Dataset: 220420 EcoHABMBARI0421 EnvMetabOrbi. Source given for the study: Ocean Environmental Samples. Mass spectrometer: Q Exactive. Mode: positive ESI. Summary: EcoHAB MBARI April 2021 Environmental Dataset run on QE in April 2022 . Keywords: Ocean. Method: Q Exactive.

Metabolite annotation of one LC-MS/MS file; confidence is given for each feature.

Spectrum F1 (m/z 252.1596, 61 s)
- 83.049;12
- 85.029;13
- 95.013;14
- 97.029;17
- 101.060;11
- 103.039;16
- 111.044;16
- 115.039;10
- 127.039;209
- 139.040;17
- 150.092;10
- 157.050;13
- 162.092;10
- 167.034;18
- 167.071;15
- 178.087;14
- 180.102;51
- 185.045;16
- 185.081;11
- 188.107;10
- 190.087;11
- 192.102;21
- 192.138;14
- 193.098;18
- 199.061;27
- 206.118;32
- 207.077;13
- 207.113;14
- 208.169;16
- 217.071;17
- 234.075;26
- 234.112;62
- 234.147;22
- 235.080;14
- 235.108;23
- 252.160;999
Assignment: Ion formula C14H22NO3+; adduct and structure open.
Annotated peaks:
- m/z 83.049 C5H7O+
- m/z 85.029 C4H5O2+
- m/z 95.013 C5H3O2+
- m/z 97.029 C5H5O2+
- m/z 101.060 C5H9O2+
- m/z 103.039 C4H7O3+
- m/z 111.044 C6H7O2+
- m/z 115.039 C5H7O3+
- m/z 127.039 C6H7O3+
- m/z 139.040 C7H7O3+
- m/z 150.092 C9H12NO+
- m/z 162.092 C10H12NO+ loss of C4H10O2
- m/z 167.071 C9H11O3+ loss of C5H11N
- m/z 178.087 C10H12NO2+ loss of C4H10O
- m/z 180.102 C10H14NO2+ loss of C4H8O
- m/z 188.107 C12H14NO+ loss of C2H8O2
- m/z 190.087 C11H12NO2+ loss of C3H10O
- m/z 192.102 C11H14NO2+ loss of C3H8O
- m/z 192.138 C12H18NO+ loss of C2H4O2
- m/z 206.118 C12H16NO2+ loss of C2H6O
- m/z 208.169 C13H22NO+ loss of CO2
- m/z 252.160 C14H22NO3+ precursor

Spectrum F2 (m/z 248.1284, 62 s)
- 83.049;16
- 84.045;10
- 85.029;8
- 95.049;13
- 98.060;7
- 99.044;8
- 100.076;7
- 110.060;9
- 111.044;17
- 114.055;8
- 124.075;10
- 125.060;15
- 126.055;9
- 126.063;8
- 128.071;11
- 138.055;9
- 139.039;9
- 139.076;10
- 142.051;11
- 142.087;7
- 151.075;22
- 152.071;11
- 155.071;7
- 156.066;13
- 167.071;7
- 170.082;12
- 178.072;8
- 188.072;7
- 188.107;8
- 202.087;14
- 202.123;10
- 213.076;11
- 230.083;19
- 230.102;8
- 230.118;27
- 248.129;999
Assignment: Ion formula C14H18NO3+; adduct and structure open.
Annotated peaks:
- m/z 83.049 C5H7O+
- m/z 84.045 C4H6NO+
- m/z 85.029 C4H5O2+
- m/z 95.049 C6H7O+
- m/z 98.060 C5H8NO+
- m/z 99.044 C5H7O2+
- m/z 100.076 C5H10NO+
- m/z 110.060 C6H8NO+
- m/z 111.044 C6H7O2+
- m/z 114.055 C5H8NO2+
- m/z 124.075 C7H10NO+
- m/z 125.060 C7H9O2+
- m/z 126.055 C6H8NO2+
- m/z 128.071 C6H10NO2+
- m/z 138.055 C7H8NO2+
- m/z 139.039 C7H7O3+
- m/z 139.076 C8H11O2+
- m/z 142.051 C6H8NO3+
- m/z 142.087 C7H12NO2+
- m/z 151.075 C9H11O2+ loss of C5H7NO
- m/z 152.071 C8H10NO2+ loss of C6H8O
- m/z 155.071 C8H11O3+ loss of C6H7N
- m/z 156.066 C7H10NO3+ loss of C7H8
- m/z 167.071 C9H11O3+ loss of C5H7N
- m/z 170.082 C8H12NO3+ loss of C6H6
- m/z 188.072 C11H10NO2+ loss of C3H8O
- m/z 188.107 C12H14NO+ loss of C2H4O2
- m/z 202.087 C12H12NO2+ loss of C2H6O
- m/z 202.123 C13H16NO+ loss of CH2O2
- m/z 230.118 C14H16NO2+ loss of H2O
- m/z 248.129 C14H18NO3+ precursor

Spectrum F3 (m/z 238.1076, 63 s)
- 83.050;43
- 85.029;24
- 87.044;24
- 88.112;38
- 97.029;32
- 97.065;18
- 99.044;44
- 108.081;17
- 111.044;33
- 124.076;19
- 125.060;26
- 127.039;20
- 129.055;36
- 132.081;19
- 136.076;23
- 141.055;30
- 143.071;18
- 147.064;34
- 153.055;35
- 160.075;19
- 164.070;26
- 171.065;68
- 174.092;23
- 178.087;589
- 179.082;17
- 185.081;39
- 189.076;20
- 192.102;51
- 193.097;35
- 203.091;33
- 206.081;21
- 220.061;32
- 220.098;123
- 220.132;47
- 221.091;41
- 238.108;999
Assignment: Likely formula C12H15NO4 ([M+H]+, ion C12H16NO4+).
Annotated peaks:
- m/z 83.050 C5H7O+
- m/z 85.029 C4H5O2+
- m/z 87.044 C4H7O2+
- m/z 97.029 C5H5O2+
- m/z 99.044 C5H7O2+
- m/z 111.044 C6H7O2+
- m/z 125.060 C7H9O2+
- m/z 129.055 C6H9O3+
- m/z 141.055 C7H9O3+ loss of C5H7NO
- m/z 153.055 C8H9O3+ loss of C4H7NO
- m/z 164.070 C9H10NO2+ loss of C3H6O2
- m/z 171.065 C8H11O4+ loss of C4H5N
- m/z 178.087 C10H12NO2+ loss of C2H4O2
- m/z 185.081 C9H13O4+ loss of C3H3N
- m/z 192.102 C11H14NO2+ loss of CH2O2
- m/z 220.098 C12H14NO3+ loss of H2O
- m/z 238.108 C12H16NO4+ precursor

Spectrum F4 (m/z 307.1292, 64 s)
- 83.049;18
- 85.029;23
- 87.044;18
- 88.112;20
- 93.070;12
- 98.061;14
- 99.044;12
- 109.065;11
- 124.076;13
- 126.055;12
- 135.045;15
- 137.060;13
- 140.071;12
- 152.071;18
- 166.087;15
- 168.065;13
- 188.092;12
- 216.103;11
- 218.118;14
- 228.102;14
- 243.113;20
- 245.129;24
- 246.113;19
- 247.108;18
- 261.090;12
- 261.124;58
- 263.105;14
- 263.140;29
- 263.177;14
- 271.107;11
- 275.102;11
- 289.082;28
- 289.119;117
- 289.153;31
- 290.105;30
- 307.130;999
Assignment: Ion formula C15H19N2O5+; adduct and structure open.
Annotated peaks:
- m/z 83.049 C5H7O+
- m/z 85.029 C4H5O2+
- m/z 87.044 C4H7O2+
- m/z 88.112 C5H14N+
- m/z 93.070 C7H9+
- m/z 98.061 C5H8NO+
- m/z 99.044 C5H7O2+
- m/z 109.065 C7H9O+
- m/z 124.076 C7H10NO+
- m/z 126.055 C6H8NO2+
- m/z 135.045 C8H7O2+
- m/z 137.060 C8H9O2+
- m/z 140.071 C7H10NO2+
- m/z 152.071 C8H10NO2+
- m/z 166.087 C9H12NO2+
- m/z 168.065 C8H10NO3+
- m/z 188.092 C8H14NO4+
- m/z 216.103 C13H14NO2+ loss of C2H5NO3
- m/z 218.118 C13H16NO2+ loss of C2H3NO3
- m/z 228.102 C14H14NO2+ loss of CH5NO3
- m/z 243.113 C14H15N2O2+ loss of CH2O2 + H2O
- m/z 245.129 C14H17N2O2+ loss of CH2O3
- m/z 246.113 C14H16NO3+ loss of CH3NO2
- m/z 247.108 C13H15N2O3+ loss of C2H4O2
- m/z 261.124 C14H17N2O3+ loss of CH2O2
- m/z 263.140 C14H19N2O3+ loss of CO2
- m/z 271.107 C15H15N2O3+ loss of 2 H2O
- m/z 289.119 C15H17N2O4+ loss of H2O
- m/z 307.130 C15H19N2O5+ precursor

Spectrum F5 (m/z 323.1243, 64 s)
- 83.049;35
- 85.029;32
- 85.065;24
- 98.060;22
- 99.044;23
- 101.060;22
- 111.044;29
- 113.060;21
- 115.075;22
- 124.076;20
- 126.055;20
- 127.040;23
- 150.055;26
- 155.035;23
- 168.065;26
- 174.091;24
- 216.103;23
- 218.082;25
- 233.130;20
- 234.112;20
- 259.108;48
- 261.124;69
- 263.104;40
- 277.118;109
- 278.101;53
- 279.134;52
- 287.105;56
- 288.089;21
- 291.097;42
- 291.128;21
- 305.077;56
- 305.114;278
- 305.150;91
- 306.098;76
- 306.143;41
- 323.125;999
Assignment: Ion formula C15H19N2O6+; adduct and structure open.
Annotated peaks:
- m/z 83.049 C5H7O+
- m/z 85.029 C4H5O2+
- m/z 85.065 C5H9O+
- m/z 98.060 C5H8NO+
- m/z 99.044 C5H7O2+
- m/z 101.060 C5H9O2+
- m/z 111.044 C6H7O2+
- m/z 113.060 C6H9O2+
- m/z 115.075 C6H11O2+
- m/z 124.076 C7H10NO+
- m/z 126.055 C6H8NO2+
- m/z 127.040 C6H7O3+
- m/z 150.055 C8H8NO2+
- m/z 155.035 C7H7O4+
- m/z 168.065 C8H10NO3+
- m/z 174.091 C11H12NO+
- m/z 218.082 C12H12NO3+
- m/z 233.130 C13H17N2O2+ loss of C2H2O4
- m/z 259.108 C14H15N2O3+ loss of CH2O2 + H2O
- m/z 261.124 C14H17N2O3+ loss of CH2O3
- m/z 277.118 C14H17N2O4+ loss of CH2O2
- m/z 279.134 C14H19N2O4+ loss of CO2
- m/z 291.097 C14H15N2O5+ loss of CH4O
- m/z 305.114 C15H17N2O5+ loss of H2O
- m/z 306.098 C15H16NO6+ loss of NH3
- m/z 323.125 C15H19N2O6+ precursor

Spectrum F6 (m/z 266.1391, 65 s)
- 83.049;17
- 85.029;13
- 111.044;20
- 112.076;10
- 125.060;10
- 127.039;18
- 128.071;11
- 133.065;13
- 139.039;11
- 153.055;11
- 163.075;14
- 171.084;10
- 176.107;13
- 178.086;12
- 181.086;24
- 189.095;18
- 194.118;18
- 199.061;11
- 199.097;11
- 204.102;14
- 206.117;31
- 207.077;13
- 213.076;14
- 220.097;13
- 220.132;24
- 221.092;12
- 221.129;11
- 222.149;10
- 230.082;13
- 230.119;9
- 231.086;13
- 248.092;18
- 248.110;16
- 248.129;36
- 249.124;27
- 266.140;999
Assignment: Ion formula C14H20NO4+; adduct and structure open.
Annotated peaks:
- m/z 83.049 C5H7O+
- m/z 85.029 C4H5O2+
- m/z 111.044 C6H7O2+
- m/z 112.076 C6H10NO+
- m/z 125.060 C7H9O2+
- m/z 127.039 C6H7O3+
- m/z 128.071 C6H10NO2+
- m/z 133.065 C9H9O+
- m/z 139.039 C7H7O3+
- m/z 153.055 C8H9O3+
- m/z 163.075 C10H11O2+
- m/z 176.107 C11H14NO+ loss of C3H6O3
- m/z 178.086 C10H12NO2+ loss of C4H8O2
- m/z 181.086 C10H13O3+ loss of C4H7NO
- m/z 194.118 C11H16NO2+ loss of C3H4O2
- m/z 199.097 C10H15O4+ loss of C4H5N
- m/z 204.102 C12H14NO2+ loss of C2H6O2
- m/z 206.117 C12H16NO2+ loss of C2H4O2
- m/z 220.097 C12H14NO3+ loss of C2H6O
- m/z 222.149 C13H20NO2+ loss of CO2
- m/z 230.119 C14H16NO2+ loss of 2 H2O
- m/z 248.129 C14H18NO3+ loss of H2O
- m/z 266.140 C14H20NO4+ precursor

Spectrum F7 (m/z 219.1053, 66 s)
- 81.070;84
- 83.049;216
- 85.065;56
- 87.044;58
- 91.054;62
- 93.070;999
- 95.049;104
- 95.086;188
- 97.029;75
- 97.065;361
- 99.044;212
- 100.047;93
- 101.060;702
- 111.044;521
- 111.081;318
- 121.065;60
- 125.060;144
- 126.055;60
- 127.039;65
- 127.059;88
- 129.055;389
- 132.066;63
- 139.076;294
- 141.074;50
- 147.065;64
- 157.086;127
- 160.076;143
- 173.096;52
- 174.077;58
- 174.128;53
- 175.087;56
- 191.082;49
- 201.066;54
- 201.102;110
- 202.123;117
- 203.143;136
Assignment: No confident match or formula.

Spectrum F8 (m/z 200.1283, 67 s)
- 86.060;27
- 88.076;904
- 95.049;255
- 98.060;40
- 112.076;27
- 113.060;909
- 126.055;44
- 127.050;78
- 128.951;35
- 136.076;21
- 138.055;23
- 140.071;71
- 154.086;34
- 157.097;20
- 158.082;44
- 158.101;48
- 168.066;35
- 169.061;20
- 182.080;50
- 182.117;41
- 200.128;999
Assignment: Ion formula C10H18NO3+; adduct and structure open.
Annotated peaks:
- m/z 88.076 C4H10NO+
- m/z 95.049 C6H7O+
- m/z 98.060 C5H8NO+
- m/z 113.060 C6H9O2+ loss of C4H9NO
- m/z 126.055 C6H8NO2+ loss of C4H10O
- m/z 140.071 C7H10NO2+ loss of C3H8O
- m/z 158.082 C7H12NO3+ loss of C3H6
- m/z 200.128 C10H18NO3+ precursor

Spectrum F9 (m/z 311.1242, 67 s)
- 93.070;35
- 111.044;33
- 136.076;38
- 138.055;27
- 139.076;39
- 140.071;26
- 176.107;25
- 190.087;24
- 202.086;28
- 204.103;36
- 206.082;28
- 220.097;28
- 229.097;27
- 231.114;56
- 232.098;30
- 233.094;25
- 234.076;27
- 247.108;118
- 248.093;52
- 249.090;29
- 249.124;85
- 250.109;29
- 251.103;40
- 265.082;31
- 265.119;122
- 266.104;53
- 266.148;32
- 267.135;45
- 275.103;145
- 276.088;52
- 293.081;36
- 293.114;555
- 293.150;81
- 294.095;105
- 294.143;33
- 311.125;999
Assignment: Likely formula C14H18N2O6 ([M+H]+, ion C14H19N2O6+).
Annotated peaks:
- m/z 93.070 C7H9+
- m/z 111.044 C6H7O2+
- m/z 136.076 C8H10NO+
- m/z 138.055 C7H8NO2+
- m/z 139.076 C8H11O2+
- m/z 140.071 C7H10NO2+
- m/z 176.107 C11H14NO+
- m/z 190.087 C11H12NO2+
- m/z 202.086 C12H12NO2+
- m/z 204.103 C12H14NO2+
- m/z 206.082 C11H12NO3+
- m/z 220.097 C12H14NO3+ loss of C2H5NO3
- m/z 229.097 C13H13N2O2+ loss of CH6O4
- m/z 231.114 C13H15N2O2+ loss of CH4O4
- m/z 232.098 C13H14NO3+ loss of CH5NO3
- m/z 234.076 C12H12NO4+ loss of C2H7NO2
- m/z 247.108 C13H15N2O3+ loss of CH2O2 + H2O
- m/z 248.093 C13H14NO4+ loss of CH5NO2
- m/z 249.124 C13H17N2O3+ loss of CH2O3
- m/z 250.109 C13H16NO4+ loss of CH3NO2
- m/z 251.103 C12H15N2O4+ loss of C2H4O2
- m/z 265.082 C12H13N2O5+ loss of C2H6O
- m/z 265.119 C13H17N2O4+ loss of CH2O2
- m/z 267.135 C13H19N2O4+ loss of CO2
- m/z 275.103 C14H15N2O4+ loss of 2 H2O
- m/z 293.114 C14H17N2O5+ loss of H2O
- m/z 311.125 C14H19N2O6+ precursor

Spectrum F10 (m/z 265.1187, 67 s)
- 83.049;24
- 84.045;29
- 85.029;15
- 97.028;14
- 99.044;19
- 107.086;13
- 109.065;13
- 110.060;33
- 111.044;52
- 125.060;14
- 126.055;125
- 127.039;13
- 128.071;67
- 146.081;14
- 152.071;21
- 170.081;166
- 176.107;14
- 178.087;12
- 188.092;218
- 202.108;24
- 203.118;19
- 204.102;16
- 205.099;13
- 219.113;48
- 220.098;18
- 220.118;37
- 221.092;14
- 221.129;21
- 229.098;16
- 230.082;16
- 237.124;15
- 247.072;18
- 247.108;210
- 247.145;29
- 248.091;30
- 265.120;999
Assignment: Ion formula C13H17N2O4+; adduct and structure open.
Annotated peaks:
- m/z 83.049 C5H7O+
- m/z 84.045 C4H6NO+
- m/z 85.029 C4H5O2+
- m/z 97.028 C5H5O2+
- m/z 99.044 C5H7O2+
- m/z 107.086 C8H11+
- m/z 109.065 C7H9O+
- m/z 110.060 C6H8NO+
- m/z 111.044 C6H7O2+
- m/z 125.060 C7H9O2+
- m/z 126.055 C6H8NO2+
- m/z 127.039 C6H7O3+
- m/z 128.071 C6H10NO2+
- m/z 146.081 C6H12NO3+
- m/z 152.071 C8H10NO2+
- m/z 170.081 C8H12NO3+ loss of C5H5NO
- m/z 176.107 C11H14NO+ loss of C2H3NO3
- m/z 178.087 C10H12NO2+ loss of C3H5NO2
- m/z 188.092 C8H14NO4+ loss of C5H3N
- m/z 203.118 C12H15N2O+ loss of CH2O3
- m/z 204.102 C12H14NO2+ loss of CH3NO2
- m/z 219.113 C12H15N2O2+ loss of CH2O2
- m/z 220.098 C12H14NO3+ loss of CH3NO
- m/z 221.092 C11H13N2O3+ loss of C2H4O
- m/z 221.129 C12H17N2O2+ loss of CO2
- m/z 229.098 C13H13N2O2+ loss of 2 H2O
- m/z 230.082 C13H12NO3+ loss of H2O + NH3
- m/z 237.124 C12H17N2O3+ loss of CO
- m/z 247.108 C13H15N2O3+ loss of H2O
- m/z 265.120 C13H17N2O4+ precursor

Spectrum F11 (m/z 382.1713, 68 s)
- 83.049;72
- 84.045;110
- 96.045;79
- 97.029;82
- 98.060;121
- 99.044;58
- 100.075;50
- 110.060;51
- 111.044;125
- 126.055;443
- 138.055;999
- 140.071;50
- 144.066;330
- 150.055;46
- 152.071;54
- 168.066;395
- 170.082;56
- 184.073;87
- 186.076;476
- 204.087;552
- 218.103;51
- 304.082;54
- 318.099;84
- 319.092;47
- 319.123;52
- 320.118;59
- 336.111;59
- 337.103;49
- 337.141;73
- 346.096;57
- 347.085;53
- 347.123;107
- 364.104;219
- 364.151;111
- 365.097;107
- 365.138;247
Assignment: Likely formula C15H27NO10 ([M+H]+, ion C15H28NO10+). Class: Organooxygen compounds.
Annotated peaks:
- m/z 83.049 C5H7O+
- m/z 84.045 C4H6NO+
- m/z 96.045 C5H6NO+
- m/z 97.029 C5H5O2+
- m/z 98.060 C5H8NO+
- m/z 99.044 C5H7O2+
- m/z 100.075 C5H10NO+
- m/z 110.060 C6H8NO+
- m/z 111.044 C6H7O2+
- m/z 126.055 C6H8NO2+
- m/z 138.055 C7H8NO2+
- m/z 140.071 C7H10NO2+
- m/z 144.066 C6H10NO3+
- m/z 150.055 C8H8NO2+
- m/z 152.071 C8H10NO2+
- m/z 168.066 C8H10NO3+
- m/z 170.082 C8H12NO3+
- m/z 186.076 C8H12NO4+
- m/z 204.087 C8H14NO5+
- m/z 218.103 C9H16NO5+

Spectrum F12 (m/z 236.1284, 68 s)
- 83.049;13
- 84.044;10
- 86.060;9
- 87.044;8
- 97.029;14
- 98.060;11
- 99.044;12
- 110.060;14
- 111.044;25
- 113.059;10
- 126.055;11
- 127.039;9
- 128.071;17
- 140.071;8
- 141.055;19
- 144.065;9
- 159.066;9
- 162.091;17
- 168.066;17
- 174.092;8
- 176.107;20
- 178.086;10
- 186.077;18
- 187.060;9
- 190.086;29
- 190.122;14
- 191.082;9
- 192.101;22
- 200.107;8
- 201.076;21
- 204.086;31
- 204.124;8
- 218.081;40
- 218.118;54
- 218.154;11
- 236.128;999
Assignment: Ion formula C13H18NO3+; adduct and structure open.
Annotated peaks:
- m/z 83.049 C5H7O+
- m/z 84.044 C4H6NO+
- m/z 86.060 C4H8NO+
- m/z 87.044 C4H7O2+
- m/z 97.029 C5H5O2+
- m/z 98.060 C5H8NO+
- m/z 99.044 C5H7O2+
- m/z 110.060 C6H8NO+
- m/z 111.044 C6H7O2+
- m/z 113.059 C6H9O2+
- m/z 126.055 C6H8NO2+
- m/z 127.039 C6H7O3+
- m/z 128.071 C6H10NO2+
- m/z 140.071 C7H10NO2+ loss of C6H8O
- m/z 141.055 C7H9O3+ loss of C6H9N
- m/z 144.065 C6H10NO3+ loss of C7H8
- m/z 162.091 C10H12NO+ loss of C3H6O2
- m/z 168.066 C8H10NO3+ loss of C5H8
- m/z 174.092 C11H12NO+ loss of C2H6O2
- m/z 176.107 C11H14NO+ loss of C2H4O2
- m/z 178.086 C10H12NO2+ loss of C3H6O
- m/z 190.086 C11H12NO2+ loss of C2H6O
- m/z 190.122 C12H16NO+ loss of CH2O2
- m/z 192.101 C11H14NO2+ loss of C2H4O
- m/z 200.107 C13H14NO+ loss of 2 H2O
- m/z 218.118 C13H16NO2+ loss of H2O
- m/z 236.128 C13H18NO3+ precursor
